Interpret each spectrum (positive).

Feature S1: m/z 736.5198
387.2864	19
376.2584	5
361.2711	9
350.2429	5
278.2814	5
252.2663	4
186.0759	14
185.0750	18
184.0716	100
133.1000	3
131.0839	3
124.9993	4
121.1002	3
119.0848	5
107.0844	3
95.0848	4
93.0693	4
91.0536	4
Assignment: ether phosphatidylcholine; PC O-34:6; C42H74NO7P; [M+H]+. Retention 53.8 min.
Annotated peaks: 387.2864 C25H39O3+ | 376.2584 C19H39NO4P+ | 361.2711 C23H37O3+ | 350.2429 C17H37NO4P+ | 278.2814 C19H36N+ | 184.0716 C5H15NO4P+ | 119.0848 C9H11+ | 93.0693 C7H9+ | 91.0536 C7H7+

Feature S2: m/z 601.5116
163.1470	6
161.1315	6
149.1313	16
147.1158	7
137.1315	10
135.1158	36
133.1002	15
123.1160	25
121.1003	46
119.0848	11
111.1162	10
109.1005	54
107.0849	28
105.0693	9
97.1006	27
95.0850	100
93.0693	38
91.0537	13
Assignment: Likely formula C39H70O5 ([M+H-H2O]+, ion C39H69O4+). Class: Glycerolipids. Retention 53.9 min.
Annotated peaks: 163.1470 C12H19+ | 161.1315 C12H17+ | 149.1313 C11H17+ | 147.1158 C11H15+ | 137.1315 C10H17+ | 135.1158 C10H15+ | 133.1002 C10H13+ | 123.1160 C9H15+ | 121.1003 C9H13+ | 119.0848 C9H11+ | 111.1162 C8H15+ | 109.1005 C8H13+ | 107.0849 C8H11+ | 105.0693 C8H9+ | 97.1006 C7H13+ | 95.0850 C7H11+ | 93.0693 C7H9+ | 91.0537 C7H7+

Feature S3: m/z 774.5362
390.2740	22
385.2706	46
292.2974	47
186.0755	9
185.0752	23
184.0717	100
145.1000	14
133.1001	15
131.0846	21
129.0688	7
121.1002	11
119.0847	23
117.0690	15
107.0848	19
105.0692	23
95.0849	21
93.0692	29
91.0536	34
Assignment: The ion is C45H77NO7P+. Class: Glycerophospholipids. Retention 54.5 min.
Annotated peaks: 390.2740 C20H41NO4P+ | 385.2706 C25H37O3+ | 292.2974 C20H38N+ | 184.0717 C5H15NO4P+ | 145.1000 C11H13+ | 133.1001 C10H13+ | 131.0846 C10H11+ | 129.0688 C10H9+ | 121.1002 C9H13+ | 119.0847 C9H11+ | 117.0690 C9H9+ | 107.0848 C8H11+ | 105.0692 C8H9+ | 95.0849 C7H11+ | 93.0692 C7H9+ | 91.0536 C7H7+

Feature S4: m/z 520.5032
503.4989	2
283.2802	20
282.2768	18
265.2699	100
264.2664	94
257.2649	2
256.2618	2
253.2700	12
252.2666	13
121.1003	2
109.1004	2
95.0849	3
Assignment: Cer 18:1;O2/16:0, C34H67NO3, [M+H-H2O]+; ceramide by its class-specific fragments. Retention 55.2 min.
Annotated peaks: 282.2768 C18H36NO+ | 264.2664 C18H34N+ | 252.2666 C17H34N+

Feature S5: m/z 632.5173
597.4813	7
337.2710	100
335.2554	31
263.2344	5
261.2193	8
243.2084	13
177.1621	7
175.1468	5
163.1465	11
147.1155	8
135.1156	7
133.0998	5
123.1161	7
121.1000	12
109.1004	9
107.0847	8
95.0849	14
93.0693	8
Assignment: Fragments are those of a diacylglycerol. Mass fits DG 18:2_18:3, C39H66O5, as [M+NH4]+. Retention 55.4 min.
Annotated peaks: 597.4813 C39H65O4+ loss of H2O + NH3 | 337.2710 C21H37O3+ | 335.2554 C21H35O3+ | 263.2344 C18H31O+ | 261.2193 C18H29O+ | 243.2084 C18H27+ | 177.1621 C13H21+ | 175.1468 C13H19+ | 163.1465 C12H19+ | 147.1155 C11H15+ | 135.1156 C10H15+ | 133.0998 C10H13+ | 123.1161 C9H15+ | 121.1000 C9H13+ | 109.1004 C8H13+ | 107.0847 C8H11+ | 95.0849 C7H11+ | 93.0693 C7H9+

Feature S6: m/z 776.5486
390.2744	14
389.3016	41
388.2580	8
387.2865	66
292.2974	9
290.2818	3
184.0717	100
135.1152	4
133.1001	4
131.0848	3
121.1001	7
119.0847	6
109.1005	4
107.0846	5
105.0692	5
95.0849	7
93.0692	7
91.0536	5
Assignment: The ion is C45H79NO7P+. Class: Glycerophospholipids. Retention 55.5 min.
Annotated peaks: 390.2744 C20H41NO4P+ | 389.3016 C25H41O3+ | 388.2580 C20H39NO4P+ | 387.2865 C25H39O3+ | 292.2974 C20H38N+ | 184.0717 C5H15NO4P+ | 121.1001 C9H13+ | 119.0847 C9H11+ | 107.0846 C8H11+ | 105.0692 C8H9+ | 95.0849 C7H11+ | 93.0692 C7H9+ | 91.0536 C7H7+

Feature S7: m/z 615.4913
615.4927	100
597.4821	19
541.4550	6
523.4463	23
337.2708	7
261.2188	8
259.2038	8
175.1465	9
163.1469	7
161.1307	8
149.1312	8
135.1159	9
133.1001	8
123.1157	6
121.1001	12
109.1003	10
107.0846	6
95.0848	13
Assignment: Likely formula C39H66O5 ([M+H]+, ion C39H67O5+). Class: Glycerolipids. Retention 55.5 min.
Annotated peaks: 615.4927 C39H67O5+ precursor | 597.4821 C39H65O4+ loss of H2O | 523.4463 C36H59O2+ loss of C3H8O3 | 337.2708 C21H37O3+ | 261.2188 C18H29O+ | 259.2038 C18H27O+ | 175.1465 C13H19+ | 163.1469 C12H19+ | 161.1307 C12H17+ | 149.1312 C11H17+ | 135.1159 C10H15+ | 133.1001 C10H13+ | 123.1157 C9H15+ | 121.1001 C9H13+ | 109.1003 C8H13+ | 107.0846 C8H11+ | 95.0848 C7H11+

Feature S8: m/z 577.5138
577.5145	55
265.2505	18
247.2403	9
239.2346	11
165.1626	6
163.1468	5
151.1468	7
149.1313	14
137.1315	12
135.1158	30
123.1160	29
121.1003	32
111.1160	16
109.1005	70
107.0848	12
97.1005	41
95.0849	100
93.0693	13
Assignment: The ion is C37H69O4+. Class: Glycerolipids. Retention 55.6 min.
Annotated peaks: 577.5145 C37H69O4+ precursor | 265.2505 C18H33O+ | 247.2403 C18H31+ | 239.2346 C16H31O+ | 165.1626 C12H21+ | 163.1468 C12H19+ | 151.1468 C11H19+ | 149.1313 C11H17+ | 137.1315 C10H17+ | 135.1158 C10H15+ | 123.1160 C9H15+ | 121.1003 C9H13+ | 111.1160 C8H15+ | 109.1005 C8H13+ | 107.0848 C8H11+ | 97.1005 C7H13+ | 95.0849 C7H11+ | 93.0693 C7H9+

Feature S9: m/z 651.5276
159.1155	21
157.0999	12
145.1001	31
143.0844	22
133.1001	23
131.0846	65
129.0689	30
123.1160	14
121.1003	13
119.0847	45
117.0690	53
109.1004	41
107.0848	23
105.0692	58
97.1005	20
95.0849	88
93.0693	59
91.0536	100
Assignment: Likely formula C43H72O5 ([M+H-H2O]+, ion C43H71O4+). Class: Glycerolipids. Retention 55.9 min.
Annotated peaks: 159.1155 C12H15+ | 157.0999 C12H13+ | 145.1001 C11H13+ | 143.0844 C11H11+ | 133.1001 C10H13+ | 131.0846 C10H11+ | 129.0689 C10H9+ | 123.1160 C9H15+ | 121.1003 C9H13+ | 119.0847 C9H11+ | 117.0690 C9H9+ | 109.1004 C8H13+ | 107.0848 C8H11+ | 105.0692 C8H9+ | 97.1005 C7H13+ | 95.0849 C7H11+ | 93.0693 C7H9+ | 91.0536 C7H7+

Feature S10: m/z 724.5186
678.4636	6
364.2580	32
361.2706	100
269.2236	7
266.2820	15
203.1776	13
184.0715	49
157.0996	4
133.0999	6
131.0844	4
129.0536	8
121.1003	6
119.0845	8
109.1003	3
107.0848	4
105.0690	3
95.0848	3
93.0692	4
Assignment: The ion is C41H75NO7P+. Class: Glycerophospholipids. Retention 56.2 min.
Annotated peaks: 364.2580 C18H39NO4P+ | 361.2706 C23H37O3+ | 269.2236 C20H29+ | 266.2820 C18H36N+ | 203.1776 C15H23+ | 184.0715 C5H15NO4P+ | 133.0999 C10H13+ | 131.0844 C10H11+ | 129.0536 C6H9O3+ | 121.1003 C9H13+ | 119.0845 C9H11+ | 107.0848 C8H11+

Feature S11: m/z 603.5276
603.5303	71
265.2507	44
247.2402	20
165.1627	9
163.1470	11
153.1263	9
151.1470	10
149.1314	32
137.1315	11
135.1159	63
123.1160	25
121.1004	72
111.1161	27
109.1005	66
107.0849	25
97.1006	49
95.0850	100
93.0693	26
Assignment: Likely formula C39H72O5 ([M+H-H2O]+, ion C39H71O4+). Class: Glycerolipids. Retention 56.2 min.
Annotated peaks: 603.5303 C39H71O4+ precursor | 265.2507 C18H33O+ | 247.2402 C18H31+ | 165.1627 C12H21+ | 163.1470 C12H19+ | 153.1263 C10H17O+ | 151.1470 C11H19+ | 149.1314 C11H17+ | 137.1315 C10H17+ | 135.1159 C10H15+ | 123.1160 C9H15+ | 121.1004 C9H13+ | 111.1161 C8H15+ | 109.1005 C8H13+ | 107.0849 C8H11+ | 97.1006 C7H13+ | 95.0850 C7H11+ | 93.0693 C7H9+

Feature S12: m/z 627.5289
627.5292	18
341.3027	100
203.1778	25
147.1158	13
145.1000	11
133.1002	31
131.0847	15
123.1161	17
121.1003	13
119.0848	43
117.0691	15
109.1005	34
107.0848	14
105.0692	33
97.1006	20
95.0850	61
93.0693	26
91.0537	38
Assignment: Likely formula C41H72O5 ([M+H-H2O]+, ion C41H71O4+). Class: Glycerolipids. Retention 56.3 min.
Annotated peaks: 627.5292 C41H71O4+ precursor | 341.3027 C21H41O3+ | 203.1778 C15H23+ | 147.1158 C11H15+ | 145.1000 C11H13+ | 133.1002 C10H13+ | 131.0847 C10H11+ | 123.1161 C9H15+ | 121.1003 C9H13+ | 119.0848 C9H11+ | 117.0691 C9H9+ | 109.1005 C8H13+ | 107.0848 C8H11+ | 105.0692 C8H9+ | 97.1006 C7H13+ | 95.0850 C7H11+ | 93.0693 C7H9+ | 91.0537 C7H7+

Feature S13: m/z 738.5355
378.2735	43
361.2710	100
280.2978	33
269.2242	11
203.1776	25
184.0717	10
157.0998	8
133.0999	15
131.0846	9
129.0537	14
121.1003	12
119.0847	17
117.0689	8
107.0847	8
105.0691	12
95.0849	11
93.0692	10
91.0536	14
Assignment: The ion is C42H77NO7P+. Class: Glycerophospholipids. Retention 56.6 min.
Annotated peaks: 378.2735 C19H41NO4P+ | 361.2710 C23H37O3+ | 280.2978 C19H38N+ | 269.2242 C20H29+ | 203.1776 C15H23+ | 184.0717 C5H15NO4P+ | 157.0998 C12H13+ | 133.0999 C10H13+ | 131.0846 C10H11+ | 129.0537 C6H9O3+ | 121.1003 C9H13+ | 119.0847 C9H11+ | 117.0689 C9H9+ | 107.0847 C8H11+ | 105.0691 C8H9+ | 95.0849 C7H11+ | 93.0692 C7H9+ | 91.0536 C7H7+

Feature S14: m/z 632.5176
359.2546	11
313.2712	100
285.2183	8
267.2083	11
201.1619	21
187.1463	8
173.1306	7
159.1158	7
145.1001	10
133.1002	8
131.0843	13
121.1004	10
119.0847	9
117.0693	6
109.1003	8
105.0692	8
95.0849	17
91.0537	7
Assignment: Tentative composition C39H70NO5+. Retention 56.6 min.
Annotated peaks: 359.2546 C23H35O3+ | 313.2712 C19H37O3+ | 285.2183 C20H29O+ | 267.2083 C20H27+ | 201.1619 C15H21+ | 187.1463 C14H19+ | 173.1306 C13H17+ | 159.1158 C12H15+ | 145.1001 C11H13+ | 133.1002 C10H13+ | 131.0843 C10H11+ | 121.1004 C9H13+ | 119.0847 C9H11+ | 117.0693 C9H9+ | 109.1003 C8H13+ | 105.0692 C8H9+ | 95.0849 C7H11+ | 91.0537 C7H7+

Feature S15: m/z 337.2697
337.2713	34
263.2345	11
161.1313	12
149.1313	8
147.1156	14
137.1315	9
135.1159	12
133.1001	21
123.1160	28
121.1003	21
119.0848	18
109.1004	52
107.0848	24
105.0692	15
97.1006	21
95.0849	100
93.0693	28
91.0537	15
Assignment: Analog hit: MG 16:1 | [M+H-H2O]+ | delta +26.0157 | +C2H2. That gives C21H37O3+. Suggests C2H2 more (two carbons and a double bond). Treat the relationship as a lead only. Retention 57.0 min.
Annotated peaks: 337.2713 C21H37O3+ precursor | 263.2345 C18H31O+ loss of C3H6O2 | 161.1313 C12H17+ loss of C9H20O3 | 149.1313 C11H17+ loss of C10H20O3 | 147.1156 C11H15+ loss of C10H22O3 | 137.1315 C10H17+ | 135.1159 C10H15+ | 133.1001 C10H13+ | 123.1160 C9H15+ | 121.1003 C9H13+ | 119.0848 C9H11+ | 109.1004 C8H13+ | 107.0848 C8H11+ | 105.0692 C8H9+ | 97.1006 C7H13+ | 95.0849 C7H11+ | 93.0693 C7H9+

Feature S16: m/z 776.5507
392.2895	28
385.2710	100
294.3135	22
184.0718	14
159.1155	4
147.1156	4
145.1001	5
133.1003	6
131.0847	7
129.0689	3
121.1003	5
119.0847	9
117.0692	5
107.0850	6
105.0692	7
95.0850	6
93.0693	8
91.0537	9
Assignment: The ion is C45H79NO7P+. Class: Glycerophospholipids. Retention 57.3 min.
Annotated peaks: 392.2895 C20H43NO4P+ | 385.2710 C25H37O3+ | 294.3135 C20H40N+ | 184.0718 C5H15NO4P+ | 145.1001 C11H13+ | 133.1003 C10H13+ | 131.0847 C10H11+ | 121.1003 C9H13+ | 119.0847 C9H11+ | 117.0692 C9H9+ | 107.0850 C8H11+ | 105.0692 C8H9+ | 95.0850 C7H11+ | 93.0693 C7H9+ | 91.0537 C7H7+

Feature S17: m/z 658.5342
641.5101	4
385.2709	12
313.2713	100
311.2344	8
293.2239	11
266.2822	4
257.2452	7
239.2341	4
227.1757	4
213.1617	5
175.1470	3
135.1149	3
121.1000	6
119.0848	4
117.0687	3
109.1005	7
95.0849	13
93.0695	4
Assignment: Likely formula C41H68O5 ([M+NH4]+, ion C41H72NO5+). Class: Glycerolipids. Retention 57.6 min.
Annotated peaks: 385.2709 C25H37O3+ | 313.2713 C19H37O3+ | 311.2344 C22H31O+ | 293.2239 C22H29+ | 257.2452 C16H33O2+ | 213.1617 C16H21+ | 121.1000 C9H13+ | 109.1005 C8H13+ | 95.0849 C7H11+ | 93.0695 C7H9+

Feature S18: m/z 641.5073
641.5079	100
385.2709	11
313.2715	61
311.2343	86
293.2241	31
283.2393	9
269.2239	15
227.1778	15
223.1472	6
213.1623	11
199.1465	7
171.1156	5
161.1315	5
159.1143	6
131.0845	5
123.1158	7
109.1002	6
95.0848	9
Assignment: Tentative composition C41H69O5+. Retention 57.8 min.
Annotated peaks: 641.5079 C41H69O5+ precursor | 385.2709 C25H37O3+ | 313.2715 C19H37O3+ | 311.2343 C22H31O+ | 293.2241 C22H29+ | 283.2393 C21H31+ | 269.2239 C20H29+ | 227.1778 C17H23+ | 223.1472 C17H19+ | 213.1623 C16H21+ | 199.1465 C15H19+ | 171.1156 C13H15+ | 161.1315 C12H17+ | 131.0845 C10H11+ | 123.1158 C9H15+ | 109.1002 C8H13+ | 95.0848 C7H11+

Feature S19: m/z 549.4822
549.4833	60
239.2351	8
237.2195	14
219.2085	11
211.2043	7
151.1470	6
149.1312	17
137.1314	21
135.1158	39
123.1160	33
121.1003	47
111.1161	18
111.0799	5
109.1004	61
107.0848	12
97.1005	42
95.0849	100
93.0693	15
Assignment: The ion is C35H65O4+. Class: Glycerolipids. Retention 57.9 min.
Annotated peaks: 549.4833 C35H65O4+ precursor | 239.2351 C16H31O+ | 237.2195 C16H29O+ | 219.2085 C16H27+ | 211.2043 C14H27O+ | 151.1470 C11H19+ | 149.1312 C11H17+ | 137.1314 C10H17+ | 135.1158 C10H15+ | 123.1160 C9H15+ | 121.1003 C9H13+ | 111.1161 C8H15+ | 111.0799 C7H11O+ | 109.1004 C8H13+ | 107.0848 C8H11+ | 97.1005 C7H13+ | 95.0849 C7H11+ | 93.0693 C7H9+

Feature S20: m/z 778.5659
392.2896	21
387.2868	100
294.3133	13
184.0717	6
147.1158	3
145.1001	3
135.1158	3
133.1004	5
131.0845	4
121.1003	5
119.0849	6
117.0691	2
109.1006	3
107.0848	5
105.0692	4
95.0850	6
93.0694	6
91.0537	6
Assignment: The ion is C45H81NO7P+. Class: Glycerophospholipids. Retention 58.1 min.
Annotated peaks: 392.2896 C20H43NO4P+ | 387.2868 C25H39O3+ | 294.3133 C20H40N+ | 184.0717 C5H15NO4P+ | 133.1004 C10H13+ | 131.0845 C10H11+ | 121.1003 C9H13+ | 119.0849 C9H11+ | 107.0848 C8H11+ | 105.0692 C8H9+ | 95.0850 C7H11+ | 93.0694 C7H9+ | 91.0537 C7H7+

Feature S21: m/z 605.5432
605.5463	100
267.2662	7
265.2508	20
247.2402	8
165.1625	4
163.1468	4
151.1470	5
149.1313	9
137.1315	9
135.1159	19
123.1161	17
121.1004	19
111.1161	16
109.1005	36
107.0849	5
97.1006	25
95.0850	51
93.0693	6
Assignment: The ion is C39H73O4+. Class: Glycerolipids. Retention 58.5 min.
Annotated peaks: 605.5463 C39H73O4+ precursor | 267.2662 C18H35O+ | 265.2508 C18H33O+ | 247.2402 C18H31+ | 165.1625 C12H21+ | 163.1468 C12H19+ | 151.1470 C11H19+ | 149.1313 C11H17+ | 137.1315 C10H17+ | 135.1159 C10H15+ | 123.1161 C9H15+ | 121.1004 C9H13+ | 111.1161 C8H15+ | 109.1005 C8H13+ | 107.0849 C8H11+ | 97.1006 C7H13+ | 95.0850 C7H11+ | 93.0693 C7H9+

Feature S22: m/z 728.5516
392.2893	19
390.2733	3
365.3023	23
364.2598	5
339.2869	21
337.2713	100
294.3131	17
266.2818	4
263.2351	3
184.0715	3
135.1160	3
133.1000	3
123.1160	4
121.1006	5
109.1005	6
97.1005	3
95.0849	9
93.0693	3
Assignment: The ion is C41H79NO7P+. Class: Glycerophospholipids. Retention 58.5 min.
Annotated peaks: 392.2893 C20H43NO4P+ | 365.3023 C23H41O3+ | 339.2869 C21H39O3+ | 337.2713 C21H37O3+ | 294.3131 C20H40N+ | 121.1006 C9H13+ | 109.1005 C8H13+ | 95.0849 C7H11+

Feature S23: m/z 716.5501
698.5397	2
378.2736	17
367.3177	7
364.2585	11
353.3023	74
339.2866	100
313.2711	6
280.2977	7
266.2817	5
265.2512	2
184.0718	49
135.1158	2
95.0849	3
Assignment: Likely formula C40H78NO7P ([M+H]+, ion C40H79NO7P+). Class: Glycerophospholipids. Retention 58.8 min.
Annotated peaks: 378.2736 C19H41NO4P+ | 367.3177 C23H43O3+ | 364.2585 C18H39NO4P+ | 353.3023 C22H41O3+ | 339.2866 C21H39O3+ | 313.2711 C19H37O3+ | 280.2977 C19H38N+ | 266.2817 C18H36N+ | 184.0718 C5H15NO4P+

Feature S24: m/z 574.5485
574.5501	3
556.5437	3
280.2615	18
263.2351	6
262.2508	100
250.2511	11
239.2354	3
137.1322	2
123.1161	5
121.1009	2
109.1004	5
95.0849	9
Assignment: Likely formula C38H73NO3 ([M+H-H2O]+, ion C38H72NO2+). Class: Fatty Acyls. Retention 58.8 min.
Annotated peaks: 574.5501 C38H72NO2+ precursor | 280.2615 C18H34NO+ | 263.2351 C18H31O+ | 262.2508 C18H32N+ | 250.2511 C17H32N+ | 123.1161 C9H15+ | 109.1004 C8H13+ | 95.0849 C7H11+

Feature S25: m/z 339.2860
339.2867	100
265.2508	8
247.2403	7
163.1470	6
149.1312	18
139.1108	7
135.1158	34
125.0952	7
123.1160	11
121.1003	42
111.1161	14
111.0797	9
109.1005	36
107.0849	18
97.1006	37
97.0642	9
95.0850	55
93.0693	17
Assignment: The ion is C21H39O3+. Retention 58.9 min.
Annotated peaks: 339.2867 C21H39O3+ precursor | 265.2508 C18H33O+ loss of C3H6O2 | 247.2403 C18H31+ loss of C3H8O3 | 163.1470 C12H19+ loss of C9H20O3 | 149.1312 C11H17+ loss of C10H22O3 | 139.1108 C9H15O+ | 135.1158 C10H15+ | 125.0952 C8H13O+ | 123.1160 C9H15+ | 121.1003 C9H13+ | 111.1161 C8H15+ | 111.0797 C7H11O+ | 109.1005 C8H13+ | 107.0849 C8H11+ | 97.1006 C7H13+ | 97.0642 C6H9O+ | 95.0850 C7H11+ | 93.0693 C7H9+

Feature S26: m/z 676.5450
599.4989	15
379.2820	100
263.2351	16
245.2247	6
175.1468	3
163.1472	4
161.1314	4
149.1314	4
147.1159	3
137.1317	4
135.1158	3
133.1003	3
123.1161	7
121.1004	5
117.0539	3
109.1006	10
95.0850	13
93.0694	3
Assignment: Tentative composition C41H74NO6+. Retention 59.0 min.
Annotated peaks: 599.4989 C39H67O4+ loss of C2H7NO2 | 379.2820 C23H39O4+ | 263.2351 C18H31O+ | 245.2247 C18H29+ | 149.1314 C11H17+ | 137.1317 C10H17+ | 123.1161 C9H15+ | 121.1004 C9H13+ | 109.1006 C8H13+ | 95.0850 C7H11+

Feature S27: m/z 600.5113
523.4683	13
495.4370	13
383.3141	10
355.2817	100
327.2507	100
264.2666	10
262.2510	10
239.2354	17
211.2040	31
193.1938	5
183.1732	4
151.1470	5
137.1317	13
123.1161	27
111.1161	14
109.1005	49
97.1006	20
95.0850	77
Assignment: Likely formula C35H66O6 ([M+NH4]+, ion C35H70NO6+). Class: Glycerolipids. Retention 59.8 min.
Annotated peaks: 523.4683 C33H63O4+ loss of C2H7NO2 | 495.4370 C31H59O4+ loss of C4H11NO2 | 383.3141 C23H43O4+ | 355.2817 C21H39O4+ | 327.2507 C19H35O4+ | 264.2666 C18H34N+ | 262.2510 C18H32N+ | 239.2354 C16H31O+ | 211.2040 C14H27O+ | 193.1938 C14H25+ | 151.1470 C11H19+ | 137.1317 C10H17+ | 123.1161 C9H15+ | 111.1161 C8H15+ | 109.1005 C8H13+ | 97.1006 C7H13+ | 95.0850 C7H11+

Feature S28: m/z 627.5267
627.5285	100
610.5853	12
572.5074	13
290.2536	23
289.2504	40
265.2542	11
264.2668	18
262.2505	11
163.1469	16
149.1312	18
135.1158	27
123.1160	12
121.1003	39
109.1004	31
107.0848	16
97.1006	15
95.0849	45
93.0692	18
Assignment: Likely formula C41H72O5 ([M+H-H2O]+, ion C41H71O4+). Class: Glycerolipids. Retention 59.8 min.
Annotated peaks: 627.5285 C41H71O4+ precursor | 289.2504 C20H33O+ | 163.1469 C12H19+ | 149.1312 C11H17+ | 135.1158 C10H15+ | 123.1160 C9H15+ | 121.1003 C9H13+ | 109.1004 C8H13+ | 107.0848 C8H11+ | 97.1006 C7H13+ | 95.0849 C7H11+ | 93.0692 C7H9+

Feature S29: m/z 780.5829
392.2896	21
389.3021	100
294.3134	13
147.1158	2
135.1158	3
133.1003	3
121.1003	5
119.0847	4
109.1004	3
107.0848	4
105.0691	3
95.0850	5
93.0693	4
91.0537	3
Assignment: The ion is C45H83NO7P+. Class: Glycerophospholipids. Retention 60.0 min.
Annotated peaks: 392.2896 C20H43NO4P+ | 389.3021 C25H41O3+ | 294.3134 C20H40N+ | 121.1003 C9H13+ | 107.0848 C8H11+ | 95.0850 C7H11+

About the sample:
Organism or sample type: Mus musculus
Sample: material: lung; method: LC-MS/MS lipidomics, HSS T3 column, Velos Orbitrap, positive mode; strain: C57BL/6J
Title: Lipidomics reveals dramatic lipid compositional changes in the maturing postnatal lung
